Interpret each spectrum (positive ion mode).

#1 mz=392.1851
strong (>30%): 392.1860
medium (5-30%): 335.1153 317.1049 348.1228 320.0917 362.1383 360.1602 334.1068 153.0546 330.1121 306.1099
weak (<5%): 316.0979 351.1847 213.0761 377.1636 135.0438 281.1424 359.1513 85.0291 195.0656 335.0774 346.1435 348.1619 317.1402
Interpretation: Ion formula C24H26NO4+; adduct and structure open. CE 27.5.
Peak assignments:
392.1860 C24H26NO4+ precursor
377.1636 C23H23NO4+•
362.1383 C22H20NO4+ (loss of C2H6)
360.1602 C23H22NO3+ (loss of CH4O)
351.1847 C22H25NO3+•
348.1228 C21H18NO4+ (loss of C3H8)
346.1435 C22H20NO3+ (loss of C2H6O)
335.1153 C20H17NO4+•
334.1068 C20H16NO4+ (loss of C4H10)
330.1121 C21H16NO3+ (loss of C3H10O)
320.0917 C19H14NO4+ (loss of C5H12)
317.1049 C20H15NO3+•
195.0656 C10H11O4+
153.0546 C8H9O3+
135.0438 C8H7O2+
85.0291 C4H5O2+

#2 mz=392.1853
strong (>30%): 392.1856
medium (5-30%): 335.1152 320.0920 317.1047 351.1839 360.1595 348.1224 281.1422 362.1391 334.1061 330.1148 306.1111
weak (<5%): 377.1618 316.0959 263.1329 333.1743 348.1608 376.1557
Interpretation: Ion formula C24H26NO4+; adduct and structure open. CE 27.5.
Peak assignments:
392.1856 C24H26NO4+ precursor
377.1618 C23H23NO4+•
376.1557 C23H22NO4+ (loss of CH4)
362.1391 C22H20NO4+ (loss of C2H6)
360.1595 C23H22NO3+ (loss of CH4O)
351.1839 C22H25NO3+•
348.1608 C22H22NO3+ (loss of C2H4O)
348.1224 C21H18NO4+ (loss of C3H8)
335.1152 C20H17NO4+•
320.0920 C19H14NO4+ (loss of C5H12)
317.1047 C20H15NO3+•
281.1422 C18H19NO2+•

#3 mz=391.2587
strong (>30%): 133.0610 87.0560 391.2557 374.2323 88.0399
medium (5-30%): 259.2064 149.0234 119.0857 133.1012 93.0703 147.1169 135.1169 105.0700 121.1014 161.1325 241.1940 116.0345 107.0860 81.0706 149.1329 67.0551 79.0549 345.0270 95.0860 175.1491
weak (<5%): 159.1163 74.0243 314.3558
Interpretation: Level 3: related to FA 18:3 amide of asparagine, with -H2 (-2.0157 Da). (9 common, 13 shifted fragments) Ion C22H35N2O4+, neutral C22H34N2O4. Likely change: two fewer hydrogens (one more ring or double bond). The formula is firmer than the structure. CE 27.5.
Peak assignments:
391.2557 C22H35N2O4+ precursor
374.2323 C22H32NO4+ (loss of NH3)
259.2064 C18H27O+
161.1325 C12H17+
159.1163 C12H15+
149.1329 C11H17+
147.1169 C11H15+
135.1169 C10H15+
133.1012 C10H13+
133.0610 C4H9N2O3+
121.1014 C9H13+
119.0857 C9H11+
116.0345 C4H6NO3+
107.0860 C8H11+
105.0700 C8H9+
95.0860 C7H11+
93.0703 C7H9+
88.0399 C3H6NO2+
87.0560 C3H7N2O+
81.0706 C6H9+
79.0549 C6H7+
74.0243 C2H4NO2+
67.0551 C5H7+

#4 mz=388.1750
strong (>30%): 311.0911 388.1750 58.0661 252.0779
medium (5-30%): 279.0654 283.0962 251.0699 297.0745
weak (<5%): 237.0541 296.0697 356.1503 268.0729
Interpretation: Ion formula C21H26NO6+; adduct and structure open. CE 27.5.
Peak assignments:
388.1750 C21H26NO6+ precursor
356.1503 C20H22NO5+ (loss of CH4O)
311.0911 C18H15O5+ (loss of C3H11NO)
283.0962 C17H15O4+
252.0779 C16H12O3+•
58.0661 C3H8N+

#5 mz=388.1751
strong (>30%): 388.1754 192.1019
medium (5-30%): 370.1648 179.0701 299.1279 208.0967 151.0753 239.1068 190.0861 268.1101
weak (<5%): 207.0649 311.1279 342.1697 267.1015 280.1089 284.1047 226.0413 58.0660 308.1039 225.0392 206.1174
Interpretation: Likely formula C21H25NO6 ([M+H]+, ion C21H26NO6+). CE 27.5.
Peak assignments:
388.1754 C21H26NO6+ precursor
370.1648 C21H24NO5+ (loss of H2O)
342.1697 C20H24NO4+ (loss of CH2O2)
311.1279 C19H19O4+ (loss of C2H7NO2)
299.1279 C18H19O4+ (loss of C3H7NO2)
268.1101 C17H16O3+•
267.1015 C17H15O3+
239.1068 C16H15O2+
225.0392 C10H9O6+
208.0967 C11H14NO3+
207.0649 C11H11O4+
206.1174 C12H16NO2+
192.1019 C11H14NO2+
190.0861 C11H12NO2+
179.0701 C10H11O3+
151.0753 C9H11O2+
58.0660 C3H8N+

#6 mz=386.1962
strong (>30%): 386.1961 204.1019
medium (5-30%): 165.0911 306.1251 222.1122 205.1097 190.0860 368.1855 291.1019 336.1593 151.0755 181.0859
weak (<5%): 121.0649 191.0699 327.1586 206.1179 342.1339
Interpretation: Ion formula C22H28NO5+; adduct and structure open. Likely class: Amaryllidaceae alkaloids. CE 27.5.
Peak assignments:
386.1961 C22H28NO5+ precursor
368.1855 C22H26NO4+ (loss of H2O)
342.1339 C19H20NO5+ (loss of C3H8)
336.1593 C21H22NO3+ (loss of CH6O2)
327.1586 C20H23O4+ (loss of C2H5NO)
306.1251 C20H18O3+•
291.1019 C19H15O3+ (loss of C3H13NO2)
222.1122 C12H16NO3+
206.1179 C12H16NO2+
205.1097 C12H15NO2+•
204.1019 C12H14NO2+
191.0699 C11H11O3+
190.0860 C11H12NO2+
181.0859 C10H13O3+
165.0911 C10H13O2+
151.0755 C9H11O2+
121.0649 C8H9O+

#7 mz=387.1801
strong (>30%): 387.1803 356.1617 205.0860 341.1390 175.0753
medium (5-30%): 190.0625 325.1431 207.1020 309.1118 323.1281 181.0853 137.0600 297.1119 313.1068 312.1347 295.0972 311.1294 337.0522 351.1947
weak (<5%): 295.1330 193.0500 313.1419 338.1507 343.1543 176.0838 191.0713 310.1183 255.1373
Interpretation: Ion formula C22H27O6+; adduct and structure open. CE 27.5.
Peak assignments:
387.1803 C22H27O6+ precursor
356.1617 C21H24O5+•
343.1543 C20H23O5+ (loss of C2H4O)
341.1390 C20H21O5+ (loss of C2H6O)
325.1431 C20H21O4+ (loss of C2H6O2)
323.1281 C20H19O4+ (loss of C2H8O2)
313.1068 C18H17O5+ (loss of C4H10O)
312.1347 C19H20O4+•
309.1118 C19H17O4+ (loss of C3H10O2)
297.1119 C18H17O4+ (loss of C4H10O2)
295.1330 C19H19O3+ (loss of C3H8O3)
255.1373 C17H19O2+
207.1020 C12H15O3+
205.0860 C12H13O3+
193.0500 C10H9O4+
191.0713 C11H11O3+
190.0625 C11H10O3+•
181.0853 C10H13O3+
175.0753 C11H11O2+
137.0600 C8H9O2+

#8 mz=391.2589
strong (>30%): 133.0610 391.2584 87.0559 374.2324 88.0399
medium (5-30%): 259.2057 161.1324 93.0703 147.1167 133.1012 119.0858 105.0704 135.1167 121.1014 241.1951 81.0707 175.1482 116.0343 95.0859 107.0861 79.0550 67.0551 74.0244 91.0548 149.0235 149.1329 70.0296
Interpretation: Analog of FA 18:3 amide of asparagine; mass difference -2.0157, -H2. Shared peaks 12, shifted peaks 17. Likely C22H34N2O4, observed as [M+H]+. Suggests two fewer hydrogens (one more ring or double bond). The formula is firmer than the structure. CE 27.5.
Peak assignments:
391.2584 C22H35N2O4+ precursor
374.2324 C22H32NO4+ (loss of NH3)
259.2057 C18H27O+
241.1951 C18H25+
161.1324 C12H17+
149.1329 C11H17+
147.1167 C11H15+
135.1167 C10H15+
133.1012 C10H13+
133.0610 C4H9N2O3+
121.1014 C9H13+
119.0858 C9H11+
116.0343 C4H6NO3+
107.0861 C8H11+
105.0704 C8H9+
95.0859 C7H11+
93.0703 C7H9+
91.0548 C7H7+
88.0399 C3H6NO2+
87.0559 C3H7N2O+
81.0707 C6H9+
79.0550 C6H7+
74.0244 C2H4NO2+
70.0296 C3H4NO+
67.0551 C5H7+

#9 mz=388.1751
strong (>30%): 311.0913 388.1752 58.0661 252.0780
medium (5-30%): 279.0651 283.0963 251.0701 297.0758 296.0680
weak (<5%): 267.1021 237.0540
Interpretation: Ion formula C21H26NO6+; adduct and structure open. CE 27.5.
Peak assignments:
388.1752 C21H26NO6+ precursor
311.0913 C18H15O5+ (loss of C3H11NO)
283.0963 C17H15O4+
267.1021 C17H15O3+
252.0780 C16H12O3+•
58.0661 C3H8N+

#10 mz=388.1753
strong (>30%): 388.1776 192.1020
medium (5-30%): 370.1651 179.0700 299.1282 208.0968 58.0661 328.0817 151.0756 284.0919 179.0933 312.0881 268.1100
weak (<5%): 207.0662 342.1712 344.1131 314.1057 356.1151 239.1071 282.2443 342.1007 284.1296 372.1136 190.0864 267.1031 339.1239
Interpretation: Likely formula C21H25NO6 ([M+H]+, ion C21H26NO6+). CE 27.5.
Peak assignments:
388.1776 C21H26NO6+ precursor
370.1651 C21H24NO5+ (loss of H2O)
344.1131 C18H18NO6+ (loss of C3H8)
342.1712 C20H24NO4+ (loss of CH2O2)
339.1239 C20H19O5+ (loss of CH7NO)
299.1282 C18H19O4+ (loss of C3H7NO2)
284.0919 C16H14NO4+
268.1100 C17H16O3+•
239.1071 C16H15O2+
208.0968 C11H14NO3+
207.0662 C11H11O4+
192.1020 C11H14NO2+
190.0864 C11H12NO2+
179.0933 C10H13NO2+•
179.0700 C10H11O3+
151.0756 C9H11O2+
58.0661 C3H8N+

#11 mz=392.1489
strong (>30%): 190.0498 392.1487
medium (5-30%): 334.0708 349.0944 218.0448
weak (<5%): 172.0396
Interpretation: Tentative composition C23H22NO5+. CE 27.5.
Peak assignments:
392.1487 C23H22NO5+ precursor
349.0944 C20H15NO5+•
334.0708 C19H12NO5+ (loss of C4H10)
218.0448 C11H8NO4+
190.0498 C10H8NO3+
172.0396 C10H6NO2+

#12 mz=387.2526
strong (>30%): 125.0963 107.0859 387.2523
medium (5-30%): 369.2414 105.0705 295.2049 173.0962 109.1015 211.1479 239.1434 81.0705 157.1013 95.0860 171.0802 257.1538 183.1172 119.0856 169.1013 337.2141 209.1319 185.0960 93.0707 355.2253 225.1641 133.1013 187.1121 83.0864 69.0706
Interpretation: Ion formula C24H35O4+; adduct and structure open. CE 27.5.
Peak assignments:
387.2523 C24H35O4+ precursor
369.2414 C24H33O3+ (loss of H2O)
295.2049 C21H27O+ (loss of C3H8O3)
257.1538 C17H21O2+
239.1434 C17H19O+
225.1641 C17H21+
211.1479 C16H19+
209.1319 C16H17+
187.1121 C13H15O+
185.0960 C13H13O+
183.1172 C14H15+
173.0962 C12H13O+
171.0802 C12H11O+
169.1013 C13H13+
157.1013 C12H13+
133.1013 C10H13+
125.0963 C8H13O+
119.0856 C9H11+
109.1015 C8H13+
107.0859 C8H11+
105.0705 C8H9+
95.0860 C7H11+
93.0707 C7H9+
83.0864 C6H11+
81.0705 C6H9+
69.0706 C5H9+

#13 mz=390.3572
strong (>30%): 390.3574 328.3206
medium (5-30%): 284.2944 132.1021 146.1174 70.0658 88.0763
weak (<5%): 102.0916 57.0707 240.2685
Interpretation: Tentative composition C22H48NO4+. CE 27.5.
Peak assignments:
390.3574 C22H48NO4+ precursor
328.3206 C20H42NO2+ (loss of C2H6O2)
284.2944 C18H38NO+
240.2685 C16H34N+
146.1174 C7H16NO2+
132.1021 C6H14NO2+
102.0916 C5H12NO+
88.0763 C4H10NO+
70.0658 C4H8N+
57.0707 C4H9+

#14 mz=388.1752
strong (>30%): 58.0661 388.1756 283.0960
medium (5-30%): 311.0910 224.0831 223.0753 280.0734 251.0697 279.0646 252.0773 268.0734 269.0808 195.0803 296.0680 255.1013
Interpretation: Ion formula C21H26NO6+; adduct and structure open. CE 27.5.
Peak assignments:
388.1756 C21H26NO6+ precursor
311.0910 C18H15O5+ (loss of C3H11NO)
283.0960 C17H15O4+
269.0808 C16H13O4+
268.0734 C16H12O4+•
255.1013 C16H15O3+
252.0773 C16H12O3+•
224.0831 C15H12O2+•
223.0753 C15H11O2+
195.0803 C14H11O+
58.0661 C3H8N+

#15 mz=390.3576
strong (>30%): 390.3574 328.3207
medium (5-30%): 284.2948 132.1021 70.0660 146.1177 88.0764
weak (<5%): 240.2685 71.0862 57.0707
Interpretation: Ion formula C22H48NO4+; adduct and structure open. CE 27.5.
Peak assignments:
390.3574 C22H48NO4+ precursor
328.3207 C20H42NO2+ (loss of C2H6O2)
284.2948 C18H38NO+
240.2685 C16H34N+
146.1177 C7H16NO2+
132.1021 C6H14NO2+
88.0764 C4H10NO+
71.0862 C5H11+
70.0660 C4H8N+
57.0707 C4H9+

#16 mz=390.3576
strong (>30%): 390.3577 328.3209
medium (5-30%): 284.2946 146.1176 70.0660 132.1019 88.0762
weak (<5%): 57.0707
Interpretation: Tentative composition C22H48NO4+. CE 27.5.
Peak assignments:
390.3577 C22H48NO4+ precursor
328.3209 C20H42NO2+ (loss of C2H6O2)
284.2946 C18H38NO+
146.1176 C7H16NO2+
132.1019 C6H14NO2+
88.0762 C4H10NO+
70.0660 C4H8N+
57.0707 C4H9+

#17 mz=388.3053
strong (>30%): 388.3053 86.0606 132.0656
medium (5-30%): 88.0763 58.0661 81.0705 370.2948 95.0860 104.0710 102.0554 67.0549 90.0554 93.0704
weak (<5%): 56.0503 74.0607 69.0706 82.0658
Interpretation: Likely formula C21H41NO5 ([M+H]+, ion C21H42NO5+). CE 27.5.
Peak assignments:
388.3053 C21H42NO5+ precursor
370.2948 C21H40NO4+ (loss of H2O)
132.0656 C5H10NO3+
104.0710 C4H10NO2+
102.0554 C4H8NO2+
95.0860 C7H11+
93.0704 C7H9+
90.0554 C3H8NO2+
88.0763 C4H10NO+
86.0606 C4H8NO+
82.0658 C5H8N+
81.0705 C6H9+
74.0607 C3H8NO+
69.0706 C5H9+
67.0549 C5H7+
58.0661 C3H8N+
56.0503 C3H6N+

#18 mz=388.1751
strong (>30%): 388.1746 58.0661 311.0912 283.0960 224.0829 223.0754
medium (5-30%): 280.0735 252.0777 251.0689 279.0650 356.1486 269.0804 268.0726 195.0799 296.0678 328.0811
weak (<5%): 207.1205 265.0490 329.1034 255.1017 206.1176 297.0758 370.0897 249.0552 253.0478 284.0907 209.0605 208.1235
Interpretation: Ion formula C21H26NO6+; adduct and structure open. CE 27.5.
Peak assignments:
388.1746 C21H26NO6+ precursor
356.1486 C20H22NO5+ (loss of CH4O)
329.1034 C18H17O6+ (loss of C3H9N)
311.0912 C18H15O5+ (loss of C3H11NO)
283.0960 C17H15O4+
269.0804 C16H13O4+
268.0726 C16H12O4+•
255.1017 C16H15O3+
252.0777 C16H12O3+•
224.0829 C15H12O2+•
223.0754 C15H11O2+
209.0605 C14H9O2+
206.1176 C12H16NO2+
195.0799 C14H11O+
58.0661 C3H8N+

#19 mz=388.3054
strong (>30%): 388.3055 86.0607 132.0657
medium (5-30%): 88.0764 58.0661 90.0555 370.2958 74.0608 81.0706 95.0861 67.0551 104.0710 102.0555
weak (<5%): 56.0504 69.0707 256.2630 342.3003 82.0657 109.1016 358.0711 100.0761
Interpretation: Likely formula C21H41NO5 ([M+H]+, ion C21H42NO5+). CE 27.5.
Peak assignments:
388.3055 C21H42NO5+ precursor
370.2958 C21H40NO4+ (loss of H2O)
342.3003 C20H40NO3+ (loss of CH2O2)
256.2630 C16H34NO+
132.0657 C5H10NO3+
109.1016 C8H13+
104.0710 C4H10NO2+
102.0555 C4H8NO2+
100.0761 C5H10NO+
95.0861 C7H11+
90.0555 C3H8NO2+
88.0764 C4H10NO+
86.0607 C4H8NO+
82.0657 C5H8N+
81.0706 C6H9+
74.0608 C3H8NO+
69.0707 C5H9+
67.0551 C5H7+
58.0661 C3H8N+
56.0504 C3H6N+

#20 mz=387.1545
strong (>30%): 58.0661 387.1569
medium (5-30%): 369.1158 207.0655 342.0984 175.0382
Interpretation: Unknown. CE 27.5.

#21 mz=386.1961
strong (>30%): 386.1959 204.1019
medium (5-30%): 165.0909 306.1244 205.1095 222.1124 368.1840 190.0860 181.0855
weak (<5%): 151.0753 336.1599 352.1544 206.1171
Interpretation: Ion formula C22H28NO5+; adduct and structure open. Likely class: Amaryllidaceae alkaloids. CE 27.5.
Peak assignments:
386.1959 C22H28NO5+ precursor
352.1544 C21H22NO4+ (loss of CH6O)
336.1599 C21H22NO3+ (loss of CH6O2)
306.1244 C20H18O3+•
222.1124 C12H16NO3+
206.1171 C12H16NO2+
205.1095 C12H15NO2+•
204.1019 C12H14NO2+
190.0860 C11H12NO2+
181.0855 C10H13O3+
165.0909 C10H13O2+
151.0753 C9H11O2+

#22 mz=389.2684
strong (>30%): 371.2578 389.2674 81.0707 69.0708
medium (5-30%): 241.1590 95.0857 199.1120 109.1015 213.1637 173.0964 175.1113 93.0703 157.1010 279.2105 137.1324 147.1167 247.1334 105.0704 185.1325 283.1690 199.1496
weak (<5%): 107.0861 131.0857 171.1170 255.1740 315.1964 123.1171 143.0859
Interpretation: Ion formula C24H37O4+; adduct and structure open. CE 27.5.
Peak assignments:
389.2674 C24H37O4+ precursor
371.2578 C24H35O3+ (loss of H2O)
315.1964 C20H27O3+ (loss of C4H10O)
279.2105 C21H27+
255.1740 C18H23O+
247.1334 C15H19O3+
241.1590 C17H21O+
213.1637 C16H21+
199.1120 C14H15O+
185.1325 C14H17+
175.1113 C12H15O+
173.0964 C12H13O+
171.1170 C13H15+
157.1010 C12H13+
147.1167 C11H15+
143.0859 C11H11+
137.1324 C10H17+
131.0857 C10H11+
123.1171 C9H15+
109.1015 C8H13+
107.0861 C8H11+
105.0704 C8H9+
95.0857 C7H11+
93.0703 C7H9+
81.0707 C6H9+
69.0708 C5H9+
Ranked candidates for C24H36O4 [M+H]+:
COC(=O)CC1(CC=C(C)CCC=C(C)CCC=C(C)C)CC(O)C=CC1=O 0.15
COC1CC(=O)CC2OC(=O)CC12CC=C(C)CCC=C(C)CCC=C(C)C 0.05
none of these 0.80

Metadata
Source given for the study: Coptis chinensis
Acquired on: Q Exactive
Title: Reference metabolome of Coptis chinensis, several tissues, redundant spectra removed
